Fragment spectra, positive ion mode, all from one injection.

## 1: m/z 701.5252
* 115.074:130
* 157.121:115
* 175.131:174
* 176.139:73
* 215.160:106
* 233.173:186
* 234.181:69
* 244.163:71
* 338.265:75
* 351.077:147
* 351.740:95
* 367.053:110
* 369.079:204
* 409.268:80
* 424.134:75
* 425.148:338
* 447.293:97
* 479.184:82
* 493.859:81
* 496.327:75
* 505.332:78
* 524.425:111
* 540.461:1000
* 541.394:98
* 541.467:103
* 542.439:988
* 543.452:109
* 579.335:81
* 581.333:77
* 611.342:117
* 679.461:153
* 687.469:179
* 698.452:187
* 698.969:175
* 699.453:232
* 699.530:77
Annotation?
Not annotated. Eluted at 9.2 min.

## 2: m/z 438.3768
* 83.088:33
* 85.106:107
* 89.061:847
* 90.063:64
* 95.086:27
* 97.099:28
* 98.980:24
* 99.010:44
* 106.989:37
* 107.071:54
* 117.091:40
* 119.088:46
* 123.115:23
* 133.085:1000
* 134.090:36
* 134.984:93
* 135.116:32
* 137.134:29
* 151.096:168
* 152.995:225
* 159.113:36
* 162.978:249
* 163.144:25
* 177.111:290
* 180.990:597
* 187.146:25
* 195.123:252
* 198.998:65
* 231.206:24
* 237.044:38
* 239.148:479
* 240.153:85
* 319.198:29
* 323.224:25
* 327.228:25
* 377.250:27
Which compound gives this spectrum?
Likely formula C23H48O6 ([M+NH4]+, ion C23H52NO6+). Likely class: Organooxygen compounds. Eluted at 7.9 min.
Structure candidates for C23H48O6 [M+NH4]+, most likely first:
- 2-[2-[2-[2-(2-tridecoxyethoxy)ethoxy]ethoxy]ethoxy]ethanol, CCCCCCCCCCCCCOCCOCCOCCOCCOCCO 0.20
- CCCCCCCCCCCC(C)OCCOCCOCCOCCOCCO (in silico) 0.07
- none of these 0.73

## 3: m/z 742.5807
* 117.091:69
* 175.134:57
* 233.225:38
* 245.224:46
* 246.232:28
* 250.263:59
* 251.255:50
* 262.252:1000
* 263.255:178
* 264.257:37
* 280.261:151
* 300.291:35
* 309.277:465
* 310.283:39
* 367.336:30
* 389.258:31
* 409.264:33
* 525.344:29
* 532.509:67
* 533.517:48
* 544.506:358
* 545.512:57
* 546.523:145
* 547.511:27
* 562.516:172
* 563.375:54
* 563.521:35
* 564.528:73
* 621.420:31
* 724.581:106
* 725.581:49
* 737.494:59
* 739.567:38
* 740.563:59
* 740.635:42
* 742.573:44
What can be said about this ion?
Likely formula C42H79NO9 ([M+H]+, ion C42H80NO9+). Likely class: Sphingolipids. Eluted at 10.8 min.

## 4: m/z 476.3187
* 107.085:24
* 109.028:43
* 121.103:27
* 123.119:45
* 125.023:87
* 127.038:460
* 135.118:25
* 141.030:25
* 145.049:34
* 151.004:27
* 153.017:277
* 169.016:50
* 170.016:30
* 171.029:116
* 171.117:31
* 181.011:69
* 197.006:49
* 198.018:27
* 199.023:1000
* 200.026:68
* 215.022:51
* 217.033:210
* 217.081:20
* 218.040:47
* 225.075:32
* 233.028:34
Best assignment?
Likely formula C24H42O8 ([M+NH4]+, ion C24H46NO8+). Likely class: Carboxylic acids and derivatives. Eluted at 8.6 min.
Structure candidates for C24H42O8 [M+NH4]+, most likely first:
- tetrabutyl butane-1,2,3,4-tetracarboxylate, CCCCOC(=O)CC(C(=O)OCCCC)C(CC(=O)OCCCC)C(=O)OCCCC 0.07
- tetratert-butyl butane-1,2,3,4-tetracarboxylate, CC(C)(C)OC(=O)CC(C(=O)OC(C)(C)C)C(CC(=O)OC(C)(C)C)C(=O)OC(C)(C)C 0.06
- none of these 0.87

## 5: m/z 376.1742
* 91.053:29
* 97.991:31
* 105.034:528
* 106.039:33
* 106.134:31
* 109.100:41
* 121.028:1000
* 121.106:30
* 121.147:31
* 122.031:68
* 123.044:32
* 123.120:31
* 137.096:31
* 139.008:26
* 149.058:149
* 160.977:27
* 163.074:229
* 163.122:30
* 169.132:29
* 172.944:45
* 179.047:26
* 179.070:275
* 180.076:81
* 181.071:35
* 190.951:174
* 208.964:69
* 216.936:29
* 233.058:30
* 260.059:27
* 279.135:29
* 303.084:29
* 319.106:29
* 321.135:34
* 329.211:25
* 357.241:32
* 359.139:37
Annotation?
Ion formula C20H26NO6+; adduct and structure open. Likely class: Benzene and substituted derivatives. Eluted at 6.2 min.

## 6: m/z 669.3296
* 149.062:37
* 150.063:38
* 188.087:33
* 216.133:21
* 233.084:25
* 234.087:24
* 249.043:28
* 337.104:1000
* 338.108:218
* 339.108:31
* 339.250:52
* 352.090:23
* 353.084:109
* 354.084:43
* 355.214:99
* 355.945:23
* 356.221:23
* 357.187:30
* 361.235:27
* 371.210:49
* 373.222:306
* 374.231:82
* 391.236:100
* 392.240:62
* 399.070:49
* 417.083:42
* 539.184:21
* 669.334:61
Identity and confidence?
C36H42FN8O4+ fits the precursor and fragments; [M+H]+ of C36H41FN8O4. Structure not assigned. Eluted at 6.5 min.

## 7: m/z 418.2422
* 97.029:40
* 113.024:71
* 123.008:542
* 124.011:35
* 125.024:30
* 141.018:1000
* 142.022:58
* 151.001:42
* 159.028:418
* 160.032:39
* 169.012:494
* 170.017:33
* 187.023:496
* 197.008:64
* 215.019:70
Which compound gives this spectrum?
Likely formula C20H32O8 ([M+NH4]+, ion C20H36NO8+). Likely class: Carboxylic acids and derivatives. Eluted at 7.3 min.

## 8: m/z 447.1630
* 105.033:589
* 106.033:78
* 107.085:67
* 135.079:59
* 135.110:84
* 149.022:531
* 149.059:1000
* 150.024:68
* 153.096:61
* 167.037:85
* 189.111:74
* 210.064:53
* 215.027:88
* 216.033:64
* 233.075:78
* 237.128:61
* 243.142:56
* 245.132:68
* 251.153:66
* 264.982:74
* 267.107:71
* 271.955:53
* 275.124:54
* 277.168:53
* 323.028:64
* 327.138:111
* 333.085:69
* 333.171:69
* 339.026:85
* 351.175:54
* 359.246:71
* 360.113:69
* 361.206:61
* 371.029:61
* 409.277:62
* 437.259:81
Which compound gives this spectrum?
Ion formula C23H27O9+; adduct and structure open. This ion alone may not settle the call. Eluted at 5.4 min.

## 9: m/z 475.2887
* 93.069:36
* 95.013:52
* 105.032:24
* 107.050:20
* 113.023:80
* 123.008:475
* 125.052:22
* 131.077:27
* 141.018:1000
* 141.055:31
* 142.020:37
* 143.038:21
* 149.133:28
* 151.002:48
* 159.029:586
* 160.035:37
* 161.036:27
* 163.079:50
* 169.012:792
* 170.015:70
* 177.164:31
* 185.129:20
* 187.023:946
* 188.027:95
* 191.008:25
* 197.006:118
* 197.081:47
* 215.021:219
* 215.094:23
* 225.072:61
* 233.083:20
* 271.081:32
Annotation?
Likely formula C24H42O9 ([M+H]+, ion C24H43O9+). Likely class: Carboxylic acids and derivatives. Eluted at 8.0 min.
Structure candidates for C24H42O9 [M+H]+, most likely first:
- CCCCOC(=O)CC(C(=O)OCCCC)C(C(=O)OCCCC)C(O)C(=O)OCCCC (in silico) 0.12
- none of these 0.88

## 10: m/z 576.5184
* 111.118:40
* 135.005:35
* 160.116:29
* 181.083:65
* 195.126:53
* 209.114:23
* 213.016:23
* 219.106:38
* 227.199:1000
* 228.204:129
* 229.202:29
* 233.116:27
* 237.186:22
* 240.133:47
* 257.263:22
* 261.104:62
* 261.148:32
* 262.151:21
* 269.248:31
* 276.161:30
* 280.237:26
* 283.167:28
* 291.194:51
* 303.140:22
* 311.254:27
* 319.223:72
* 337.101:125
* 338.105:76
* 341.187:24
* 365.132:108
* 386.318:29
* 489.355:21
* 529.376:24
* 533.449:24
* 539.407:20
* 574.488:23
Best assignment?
Likely formula C33H66O6 ([M+NH4]+, ion C33H70NO6+). Likely class: Fatty Acyls. Eluted at 11.5 min.
Structure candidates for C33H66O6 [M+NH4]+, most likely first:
- 2-[2-[2-(2-tridecoxyethoxy)ethoxy]ethoxy]ethyl dodecanoate, CCCCCCCCCCCCCOCCOCCOCCOCCOC(=O)CCCCCCCCCCC 0.51
- none of these 0.49

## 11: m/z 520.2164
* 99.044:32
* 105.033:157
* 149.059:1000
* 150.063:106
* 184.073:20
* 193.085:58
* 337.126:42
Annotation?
Likely formula C26H30O10 ([M+NH4]+, ion C26H34NO10+). Likely class: Benzene and substituted derivatives. Eluted at 6.5 min.
Structure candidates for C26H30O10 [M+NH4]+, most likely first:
- O=C(CCC(=O)OCCOCCOC(=O)c1ccccc1)OCCOCCOC(=O)c1ccccc1 (in silico) 0.23
- none of these 0.77

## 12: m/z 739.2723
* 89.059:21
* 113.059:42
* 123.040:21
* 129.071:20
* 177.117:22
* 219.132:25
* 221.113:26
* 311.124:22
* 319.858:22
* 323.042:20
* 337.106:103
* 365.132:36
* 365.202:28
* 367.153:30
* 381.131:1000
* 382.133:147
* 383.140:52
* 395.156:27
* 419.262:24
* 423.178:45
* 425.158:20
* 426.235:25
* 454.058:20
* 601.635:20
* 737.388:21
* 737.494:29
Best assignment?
Ion formula C40H44NaO12+; adduct and structure open. Eluted at 6.2 min.

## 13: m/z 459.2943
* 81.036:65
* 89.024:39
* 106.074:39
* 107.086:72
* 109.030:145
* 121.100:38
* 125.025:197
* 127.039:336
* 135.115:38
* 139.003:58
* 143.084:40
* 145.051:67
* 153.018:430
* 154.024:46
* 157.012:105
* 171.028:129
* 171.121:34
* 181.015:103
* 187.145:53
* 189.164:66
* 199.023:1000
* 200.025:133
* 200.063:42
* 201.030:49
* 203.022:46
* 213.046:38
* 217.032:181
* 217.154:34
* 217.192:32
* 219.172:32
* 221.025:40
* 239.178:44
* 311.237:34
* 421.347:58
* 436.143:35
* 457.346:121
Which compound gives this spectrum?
Likely formula C24H42O8 ([M+H]+, ion C24H43O8+). Eluted at 8.6 min.
Structure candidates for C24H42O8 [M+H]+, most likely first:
- tetrabutyl butane-1,2,3,4-tetracarboxylate, CCCCOC(=O)CC(C(=O)OCCCC)C(CC(=O)OCCCC)C(=O)OCCCC 0.09
- tetrakis(2-methylpropyl) butane-1,2,3,4-tetracarboxylate, CC(C)COC(=O)CC(C(=O)OCC(C)C)C(CC(=O)OCC(C)C)C(=O)OCC(C)C 0.04
- none of these 0.87

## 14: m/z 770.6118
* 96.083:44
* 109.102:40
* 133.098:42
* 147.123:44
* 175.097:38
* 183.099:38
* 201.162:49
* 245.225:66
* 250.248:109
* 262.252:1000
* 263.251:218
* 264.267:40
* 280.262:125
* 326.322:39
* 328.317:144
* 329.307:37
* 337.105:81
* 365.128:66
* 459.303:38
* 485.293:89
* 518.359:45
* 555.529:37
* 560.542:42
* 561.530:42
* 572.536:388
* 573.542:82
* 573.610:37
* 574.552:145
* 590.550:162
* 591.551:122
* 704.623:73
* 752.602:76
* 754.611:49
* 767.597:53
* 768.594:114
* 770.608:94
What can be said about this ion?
[M+H]+ of HexCer 38:2;O3, C44H83NO9. Eluted at 11.8 min.

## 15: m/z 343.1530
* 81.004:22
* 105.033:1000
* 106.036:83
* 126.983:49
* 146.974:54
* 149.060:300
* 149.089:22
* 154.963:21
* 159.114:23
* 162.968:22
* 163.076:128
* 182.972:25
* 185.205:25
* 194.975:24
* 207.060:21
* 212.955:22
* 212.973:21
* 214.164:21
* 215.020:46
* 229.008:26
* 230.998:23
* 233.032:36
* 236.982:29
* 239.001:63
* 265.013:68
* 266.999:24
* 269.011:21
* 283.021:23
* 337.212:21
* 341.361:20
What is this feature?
Likely formula C20H22O5 ([M+H]+, ion C20H23O5+). Eluted at 6.4 min.
Structure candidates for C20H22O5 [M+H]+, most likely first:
- Di(propylene glycol) dibenzoate, CC(COCC(C)OC(=O)c1ccccc1)OC(=O)c1ccccc1 0.15
- 2-(2-benzoyloxypropoxy)propyl benzoate, CC(COC(=O)c1ccccc1)OCC(C)OC(=O)c1ccccc1 0.06
- none of these 0.79

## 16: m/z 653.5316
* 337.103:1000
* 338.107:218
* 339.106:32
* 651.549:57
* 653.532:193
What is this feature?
Formula only (level 4): C36H69FN6OS, [M+H]+. Eluted at 12.4 min.

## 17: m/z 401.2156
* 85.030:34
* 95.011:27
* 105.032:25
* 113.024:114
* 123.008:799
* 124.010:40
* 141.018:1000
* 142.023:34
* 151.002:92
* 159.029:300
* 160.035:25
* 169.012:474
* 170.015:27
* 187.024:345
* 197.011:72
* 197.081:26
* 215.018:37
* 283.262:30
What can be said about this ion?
Likely formula C20H32O8 ([M+H]+, ion C20H33O8+). Likely class: Carboxylic acids and derivatives. Eluted at 7.3 min.

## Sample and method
Organism: Homo sapiens
MS platform: maXis
Study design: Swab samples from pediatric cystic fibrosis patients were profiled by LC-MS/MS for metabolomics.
Clinical group: pediatric cystic fibrosis
Method: maXis LC-MS/MS
Data set: Pediatric CF samples
Tags: Cystic fibrosis, pediatric
